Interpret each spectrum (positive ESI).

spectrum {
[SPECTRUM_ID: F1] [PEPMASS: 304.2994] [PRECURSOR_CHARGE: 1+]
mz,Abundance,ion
58.0651,0.32,C3H8N+
91.0541,1.00,C7H7+
212.2375,0.28,C14H30N+
304.2997,0.49,C21H38N+ (precursor)
}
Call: Composition C21H38N+; not identified further. (p = 1.00). It comes off at 7.1 min. CE 50.

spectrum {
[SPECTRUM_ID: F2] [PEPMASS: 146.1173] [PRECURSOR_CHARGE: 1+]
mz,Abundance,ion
43.0179,0.11,C2H3O+
45.0336,0.09,C2H5O+
58.0651,0.08,C3H8N+
60.0806,0.27,C3H10N+
72.0807,0.55,C4H10N+
82.0651,0.26,C5H8N+
87.0439,0.43,C4H7O2+
100.0756,1.00,C5H10NO+
112.1119,0.09,
146.1171,0.34,C7H16NO2+ (precursor)
}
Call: Composition C7H16NO2+; not identified further. (p = 1.00). It comes off at 7.1 min. CE 50.
Chance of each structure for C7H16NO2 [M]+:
  Acetylcholine, CC(=O)OCC[N+](C)(C)C, p=0.39
  Deoxycarnitine, C[N+](C)(C)CCCC(=O)O, p=0.13
  something else, p=0.48

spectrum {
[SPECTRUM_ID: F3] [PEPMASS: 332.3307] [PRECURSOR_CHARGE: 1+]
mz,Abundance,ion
58.0650,0.38,C3H8N+
91.0541,1.00,C7H7+
240.2683,0.25,C16H34N+
332.3310,0.79,C23H42N+ (precursor)
}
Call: [M]+ of C23H42N: Benzyl-dimethyl-tetradecylammonium, CCCCCCCCCCCCCC[N+](C)(C)Cc1ccccc1, or an isomer much like it. Likely class: Benzene and substituted derivatives. (p = 0.97). It comes off at 7.2 min. CE 50.
Chance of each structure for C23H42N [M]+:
  Benzyl-dimethyl-tetradecylammonium, CCCCCCCCCCCCCC[N+](C)(C)Cc1ccccc1, p=0.97
  something else, p=0.03

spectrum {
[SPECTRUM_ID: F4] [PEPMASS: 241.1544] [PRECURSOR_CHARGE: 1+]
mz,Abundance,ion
58.0651,1.00,C3H8N+
59.0682,0.28,
70.0651,0.11,C4H8N+
84.0808,0.29,C5H10N+
85.0841,0.21,
128.1064,0.10,C7H14NO+
129.1102,0.14,
167.7988,0.07,
169.1050,0.07,
197.1009,0.23,
}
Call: Composition C12H21N2O3+; not identified further. (p = 0.99). It comes off at 7.2 min. CE 50.
Chance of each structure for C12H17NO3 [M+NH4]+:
  Ethamivan, CCN(CC)C(=O)c1ccc(O)c(OC)c1, p=0.15
  something else, p=0.85

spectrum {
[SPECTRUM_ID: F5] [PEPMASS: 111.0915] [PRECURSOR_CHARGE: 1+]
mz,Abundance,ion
41.0385,0.01,
42.0339,0.01,
43.0541,0.01,C3H7+
70.0651,0.22,C4H8N+
111.0916,1.00,C6H11N2+ (precursor)
}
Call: Composition C6H11N2+; not identified further. (p = 0.99). It comes off at 7.2 min. CE 50.

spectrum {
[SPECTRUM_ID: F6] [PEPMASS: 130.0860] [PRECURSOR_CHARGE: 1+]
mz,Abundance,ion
41.0386,0.08,C3H5+
57.0699,0.55,C4H9+
74.0964,0.25,C4H12N+
84.0807,1.00,C5H10N+
116.1376,0.05,
130.0863,0.41,C6H12NO2+ (precursor)
}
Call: Likely formula C6H11NO2 ([M+H]+, ion C6H12NO2+). (p = 0.96). It comes off at 7.2 min. CE 50.
Chance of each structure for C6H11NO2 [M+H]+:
  Pipecolic acid, O=C(O)C1CCCCN1, p=0.21
  2-imino-4-methylpentanoic acid, CC(C)CC(=N)C(=O)O, p=0.03
  something else, p=0.76

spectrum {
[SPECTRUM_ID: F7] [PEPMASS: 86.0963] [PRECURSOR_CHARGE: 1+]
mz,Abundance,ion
44.0495,0.53,C2H6N+
63.9283,0.22,
75.0796,0.22,
86.0965,1.00,C5H12N+ (precursor)
}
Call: Composition C5H12N+; not identified further. May be an in-source fragment. (p = 1.00). It comes off at 7.2 min. CE 50.

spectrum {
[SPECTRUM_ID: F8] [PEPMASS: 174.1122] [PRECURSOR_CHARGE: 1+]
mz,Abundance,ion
44.0493,0.01,C2H6N+
55.0538,0.01,C4H7+
58.0651,0.13,C3H8N+
83.0726,0.01,
114.0913,0.19,C6H12NO+
127.0617,0.01,
142.0863,0.01,C7H12NO2+
174.1124,1.00,C8H16NO3+ (precursor)
}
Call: Composition C8H16NO3+; not identified further. (p = 1.00). It comes off at 7.2 min. CE 50.
Chance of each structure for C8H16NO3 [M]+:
  COC(=O)C1CC(O)C[N+]1(C)C (in silico), p=0.12
  COC(=O)C1C(O)CC[N+]1(C)C (in silico), p=0.07
  something else, p=0.81

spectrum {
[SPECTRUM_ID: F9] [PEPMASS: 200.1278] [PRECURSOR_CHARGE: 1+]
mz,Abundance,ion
58.0658,0.05,C3H8N+
68.9072,0.05,
84.0806,0.08,C5H10N+
140.1068,0.26,C8H14NO+
200.1280,1.00,C10H18NO3+ (precursor)
}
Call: Composition C10H18NO3+; not identified further. (p = 0.99). It comes off at 7.2 min. CE 50.

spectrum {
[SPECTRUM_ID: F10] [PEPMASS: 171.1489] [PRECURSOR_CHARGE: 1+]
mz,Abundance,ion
46.0651,0.92,C2H8N+
55.0541,0.31,C4H7+
72.0446,1.00,C3H6NO+
78.0007,0.26,
88.0517,0.27,
89.0712,0.92,C3H9N2O+
171.1494,0.46,C9H19N2O+ (precursor)
}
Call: C9H18N2O, seen as [M+H]+; assigned to 3-Cyclohexyl-1,1-dimethylurea, CN(C)C(=O)NC1CCCCC1. Likely class: Organic carbonic acids and derivatives. (p = 0.90). It comes off at 7.2 min. CE 50.
Chance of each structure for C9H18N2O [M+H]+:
  3-Cyclohexyl-1,1-dimethylurea, CN(C)C(=O)NC1CCCCC1, p=0.90
  something else, p=0.10

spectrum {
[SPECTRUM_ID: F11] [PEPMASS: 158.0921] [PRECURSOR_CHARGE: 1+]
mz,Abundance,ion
70.0653,1.00,C4H8N+
72.0807,0.43,C4H10N+
112.0870,0.89,C5H10N3+
158.0928,0.69,C6H12N3O2+ (precursor)
}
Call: Likely formula C6H11N3O2 ([M+H]+, ion C6H12N3O2+). Likely class: Carboxylic acids and derivatives. (p = 0.95). It comes off at 7.2 min. CE 50.

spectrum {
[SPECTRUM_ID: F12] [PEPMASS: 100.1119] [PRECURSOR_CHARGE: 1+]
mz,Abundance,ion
55.0540,0.39,C4H7+
83.0857,0.17,C6H11+
100.1119,1.00,C6H14N+ (precursor)
}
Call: Composition C6H14N+; not identified further. (p = 1.00). It comes off at 7.2 min. CE 50.

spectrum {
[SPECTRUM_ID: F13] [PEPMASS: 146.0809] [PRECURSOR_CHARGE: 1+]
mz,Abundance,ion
43.0179,0.13,C2H3O+
58.0652,0.10,C3H8N+
60.0807,0.30,C3H10N+
72.0807,1.00,C4H10N+
84.0807,0.09,C5H10N+
87.0439,0.55,C4H7O2+
100.0757,0.14,C5H10NO+
112.1123,0.21,
129.1395,0.06,
146.0819,0.11,C6H12NO3+ (precursor)
}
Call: Likely formula C6H11NO3 ([M+H]+, ion C6H12NO3+). (p = 0.91). It comes off at 7.2 min. CE 50.

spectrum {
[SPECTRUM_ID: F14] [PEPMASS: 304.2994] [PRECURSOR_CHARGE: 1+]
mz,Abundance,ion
58.0650,0.38,C3H8N+
60.0177,0.02,
91.0542,1.00,C7H7+
122.0780,0.02,
212.2375,0.23,C14H30N+
304.2996,0.50,C21H38N+ (precursor)
}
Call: Composition C21H38N+; not identified further. Likely class: Benzene and substituted derivatives. (p = 1.00). It comes off at 7.2 min. CE 50.

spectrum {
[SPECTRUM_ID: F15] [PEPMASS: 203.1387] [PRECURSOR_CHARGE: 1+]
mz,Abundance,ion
58.0652,0.13,C3H8N+
72.0443,0.08,C3H6NO+
84.0808,0.24,C5H10N+
100.0755,1.00,C5H10NO+
112.1121,0.70,C7H14N+
126.0924,0.09,
129.1391,0.26,C7H17N2+
203.1386,0.08,C9H19N2O3+ (precursor)
}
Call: Composition C9H19N2O3+; not identified further. Likely class: Carboxylic acids and derivatives. (p = 1.00). It comes off at 7.2 min. CE 50.

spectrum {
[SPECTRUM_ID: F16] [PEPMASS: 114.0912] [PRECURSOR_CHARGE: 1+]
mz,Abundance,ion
43.0180,0.10,C2H3O+
44.0494,1.00,C2H6N+
45.9029,0.07,
54.9389,0.06,
58.0651,0.10,C3H8N+
68.0497,0.07,C4H6N+
72.0808,0.32,C4H10N+
86.0601,0.08,C4H8NO+
86.0707,0.08,
114.0913,0.39,C6H12NO+ (precursor)
}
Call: Composition C6H12NO+; not identified further. (p = 0.97). It comes off at 7.2 min. CE 50.

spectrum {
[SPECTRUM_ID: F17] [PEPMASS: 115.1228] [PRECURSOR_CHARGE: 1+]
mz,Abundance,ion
44.0495,0.04,C2H6N+
55.0542,0.18,C4H7+
64.0759,0.03,
70.0651,0.21,C4H8N+
72.0807,1.00,C4H10N+
98.0966,0.04,C6H12N+
115.1232,0.08,C6H15N2+ (precursor)
}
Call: Likely formula C6H14N2 ([M+H]+, ion C6H15N2+). (p = 0.74). It comes off at 7.2 min. CE 50.
Chance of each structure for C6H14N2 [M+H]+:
  2,4,5-trimethylimidazolidine, CC1NC(C)C(C)N1, p=0.05
  2-methyl-1,3-diazepane, CC1NCCCCN1, p=0.04
  N'-ethenylbutane-1,4-diamine, C=CNCCCCN, p=0.04
  2-(aziridin-1-yl)-2-methylpropan-1-amine, CC(C)(CN)N1CC1, p=0.03
  something else, p=0.84

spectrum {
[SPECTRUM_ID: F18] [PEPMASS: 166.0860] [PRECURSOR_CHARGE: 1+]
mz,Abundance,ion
73.0981,0.15,
81.0060,0.15,
87.9813,0.15,
92.0090,0.18,
120.0805,1.00,C8H10N+
125.1148,0.20,
}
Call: Likely formula C9H11NO2 ([M+H]+, ion C9H12NO2+). (p = 0.95). It comes off at 7.2 min. CE 50.
Chance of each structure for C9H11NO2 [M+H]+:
  Phenylalanine, NC(Cc1ccccc1)C(=O)O, p=0.11
  something else, p=0.89

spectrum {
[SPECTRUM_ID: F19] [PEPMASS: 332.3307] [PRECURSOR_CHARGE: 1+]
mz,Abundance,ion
58.0650,0.42,C3H8N+
91.0541,1.00,C7H7+
240.2684,0.27,C16H34N+
332.3308,0.86,C23H42N+ (precursor)
}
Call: [M]+ of C23H42N: Benzyl-dimethyl-tetradecylammonium, CCCCCCCCCCCCCC[N+](C)(C)Cc1ccccc1, or an isomer much like it. Likely class: Benzene and substituted derivatives. (p = 0.97). It comes off at 7.2 min. CE 50.
Chance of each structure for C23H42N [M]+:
  Benzyl-dimethyl-tetradecylammonium, CCCCCCCCCCCCCC[N+](C)(C)Cc1ccccc1, p=0.97
  something else, p=0.03

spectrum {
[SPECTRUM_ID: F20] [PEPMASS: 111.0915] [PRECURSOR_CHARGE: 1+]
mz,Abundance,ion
42.0338,0.01,C2H4N+
43.0541,0.01,C3H7+
70.0651,0.19,C4H8N+
111.0916,1.00,C6H11N2+ (precursor)
}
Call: Composition C6H11N2+; not identified further. (p = 0.99). It comes off at 7.2 min. CE 50.

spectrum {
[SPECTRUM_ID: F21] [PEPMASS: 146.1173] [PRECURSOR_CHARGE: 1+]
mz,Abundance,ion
43.0178,0.08,C2H3O+
45.0334,0.05,C2H5O+
58.0650,0.09,C3H8N+
59.0730,0.05,
60.0807,0.26,C3H10N+
72.0807,0.08,C4H10N+
87.0439,0.28,C4H7O2+
91.0549,0.02,
107.8696,0.02,
146.1175,1.00,C7H16NO2+ (precursor)
}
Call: Composition C7H16NO2+; not identified further. (p = 1.00). It comes off at 7.2 min. CE 50.
Chance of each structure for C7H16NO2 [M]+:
  1-carboxypropan-2-yl(trimethyl)azanium, CC(CC(=O)O)[N+](C)(C)C, p=0.26
  2-carboxypropyl(trimethyl)azanium, CC(C[N+](C)(C)C)C(=O)O, p=0.05
  Deoxycarnitine, C[N+](C)(C)CCCC(=O)O, p=0.05
  (2-hydroxy-3-oxobutyl)-trimethylazanium, CC(=O)C(O)C[N+](C)(C)C, p=0.04
  1-acetyloxyethyl(trimethyl)azanium, CC(=O)OC(C)[N+](C)(C)C, p=0.04
  something else, p=0.56

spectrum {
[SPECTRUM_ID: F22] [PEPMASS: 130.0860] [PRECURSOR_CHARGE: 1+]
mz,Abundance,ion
41.0386,0.13,C3H5+
57.0698,0.85,C4H9+
61.0614,0.06,
70.0648,0.06,C4H8N+
74.0963,0.42,C4H12N+
84.0807,1.00,C5H10N+
108.1283,0.06,
130.0863,0.31,C6H12NO2+ (precursor)
}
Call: Likely formula C6H11NO2 ([M+H]+, ion C6H12NO2+). (p = 0.96). It comes off at 7.2 min. CE 50.
Chance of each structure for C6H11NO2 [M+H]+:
  Pipecolic acid, O=C(O)C1CCCCN1, p=0.21
  2-imino-4-methylpentanoic acid, CC(C)CC(=N)C(=O)O, p=0.03
  something else, p=0.76

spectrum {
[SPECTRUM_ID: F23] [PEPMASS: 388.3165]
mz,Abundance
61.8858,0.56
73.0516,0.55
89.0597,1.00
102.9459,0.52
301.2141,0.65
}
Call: No annotation. It comes off at 7.2 min. CE 50.

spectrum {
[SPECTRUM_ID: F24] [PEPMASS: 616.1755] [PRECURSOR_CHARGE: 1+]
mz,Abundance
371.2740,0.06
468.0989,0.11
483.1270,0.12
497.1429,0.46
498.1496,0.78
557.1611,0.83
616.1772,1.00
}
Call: Unassigned. It comes off at 7.2 min. CE 50.

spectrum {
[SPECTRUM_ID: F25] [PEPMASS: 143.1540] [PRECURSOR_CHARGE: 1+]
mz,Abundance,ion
51.0720,0.12,
72.0807,0.53,C4H10N+
99.9530,0.12,
100.1121,1.00,C6H14N+
}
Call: Composition C8H19N2+; not identified further. (p = 0.98). It comes off at 7.2 min. CE 50.

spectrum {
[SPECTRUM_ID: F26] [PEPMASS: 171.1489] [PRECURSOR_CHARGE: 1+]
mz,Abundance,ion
46.0651,1.00,C2H8N+
55.0542,0.39,C4H7+
72.0444,0.77,C3H6NO+
83.0854,0.24,C6H11+ (*C1CCCCC1)
89.0708,0.41,C3H9N2O+
126.1541,0.22,
171.1497,0.43,C9H19N2O+ (precursor)
}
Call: C9H18N2O, seen as [M+H]+; assigned to 3-Cyclohexyl-1,1-dimethylurea, CN(C)C(=O)NC1CCCCC1. Likely class: Organic carbonic acids and derivatives. (p = 0.92). It comes off at 7.3 min. CE 50.
Chance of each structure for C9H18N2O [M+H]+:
  3-Cyclohexyl-1,1-dimethylurea, CN(C)C(=O)NC1CCCCC1, p=0.92
  something else, p=0.08

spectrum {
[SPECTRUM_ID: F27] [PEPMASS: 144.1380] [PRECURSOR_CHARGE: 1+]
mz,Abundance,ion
53.9250,0.12,
58.0651,0.32,C3H8N+
72.0807,1.00,C4H10N+
73.0838,0.12,
98.0598,0.18,
116.8860,0.12,
126.0557,0.19,
}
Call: Composition C8H18NO+; not identified further. (p = 1.00). It comes off at 7.3 min. CE 50.

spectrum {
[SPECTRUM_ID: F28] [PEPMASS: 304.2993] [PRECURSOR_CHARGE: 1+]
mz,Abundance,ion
58.0651,0.31,C3H8N+
91.0541,1.00,C7H7+
212.2372,0.21,C14H30N+
292.1700,0.02,
304.2994,0.52,C21H38N+ (precursor)
}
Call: [M]+ of C21H38N: Benzododecinium, CCCCCCCCCCCC[N+](C)(C)Cc1ccccc1, or an isomer much like it. Likely class: Benzene and substituted derivatives. (p = 0.97). It comes off at 7.3 min. CE 50.
Chance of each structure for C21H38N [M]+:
  Benzododecinium, CCCCCCCCCCCC[N+](C)(C)Cc1ccccc1, p=0.97
  something else, p=0.03

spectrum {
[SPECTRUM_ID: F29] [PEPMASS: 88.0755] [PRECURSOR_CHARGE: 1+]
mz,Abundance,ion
43.0179,0.33,C2H3O+
43.0542,0.10,C3H7+
54.8911,0.08,
54.9995,0.07,
70.0651,0.59,C4H8N+
88.0756,1.00,C4H10NO+ (precursor)
}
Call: Composition C4H10NO+; not identified further. (p = 1.00). It comes off at 7.3 min. CE 50.

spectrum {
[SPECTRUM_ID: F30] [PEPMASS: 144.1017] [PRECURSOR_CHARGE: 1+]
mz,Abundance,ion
58.0652,0.11,C3H8N+
60.0808,0.09,C3H10N+
72.0807,0.35,C4H10N+
84.0807,0.08,C5H10N+
85.0285,0.18,C4H5O2+
144.1019,1.00,C7H14NO2+ (precursor)
}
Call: Composition C7H14NO2+; not identified further. (p = 0.99). It comes off at 7.3 min. CE 50.

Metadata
Instrument: Thermo Orbitrap Exploris 240
Sample: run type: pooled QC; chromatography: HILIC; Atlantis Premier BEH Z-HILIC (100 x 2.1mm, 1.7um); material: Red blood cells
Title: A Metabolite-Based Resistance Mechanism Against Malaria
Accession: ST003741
